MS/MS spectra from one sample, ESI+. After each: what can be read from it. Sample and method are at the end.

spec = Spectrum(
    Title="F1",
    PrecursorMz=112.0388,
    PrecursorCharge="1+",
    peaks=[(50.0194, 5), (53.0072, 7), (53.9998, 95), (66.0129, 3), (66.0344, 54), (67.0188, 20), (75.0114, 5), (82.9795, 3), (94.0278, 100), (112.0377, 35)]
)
Ion C5H6NO2+, likely [M+H]+ of C5H5NO2; structure open. Likely class: Pyridines and derivatives. Estimated probability 0.99. RT = 1.8 min.
Fragment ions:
  66.0344 C4H4N+ (CH2O2 lost)
  67.0188 C4H3O+ (CH3NO lost)
  94.0278 C5H4NO+ (H2O lost)

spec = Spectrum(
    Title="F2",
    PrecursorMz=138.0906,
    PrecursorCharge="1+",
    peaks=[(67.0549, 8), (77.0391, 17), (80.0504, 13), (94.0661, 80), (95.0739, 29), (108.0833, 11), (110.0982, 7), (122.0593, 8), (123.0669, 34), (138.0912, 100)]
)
Ion C8H12NO+, likely [M+H]+ of C8H11NO; structure open. Estimated probability 0.98. RT = 1.8 min.
Fragment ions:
  67.0549 C5H7+ (C3H5NO lost)
  77.0391 C6H5+ (C2H7NO lost)
  80.0504 C5H6N+ (C3H6O lost)
  94.0661 C6H8N+ (C2H4O lost)
  122.0593 C7H8NO+ (CH4 lost)
  123.0669 C7H9NO+•
  138.0912 C8H12NO+ precursor

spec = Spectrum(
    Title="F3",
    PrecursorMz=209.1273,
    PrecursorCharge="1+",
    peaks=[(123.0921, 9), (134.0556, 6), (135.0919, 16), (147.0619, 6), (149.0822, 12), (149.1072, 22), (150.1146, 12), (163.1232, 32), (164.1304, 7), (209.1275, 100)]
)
Composition C11H17N2O2+; not identified further. Estimated probability 1.00. RT = 1.8 min.
Fragment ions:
  123.0921 C7H11N2+ (C4H6O2 lost)
  135.0919 C8H11N2+ (C3H6O2 lost)
  149.1072 C9H13N2+ (C2H4O2 lost)
  150.1146 C9H14N2+•
  163.1232 C10H15N2+ (CH2O2 lost)
  164.1304 C10H16N2+•
  209.1275 C11H17N2O2+ precursor

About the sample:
Source given for the study: vinegar
MS platform: Agilent 5977B,  TripleTOF5600
Material: commercial vinegar
Study: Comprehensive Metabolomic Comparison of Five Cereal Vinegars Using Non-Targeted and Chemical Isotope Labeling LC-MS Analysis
Tags: GC-MS, LC-MS
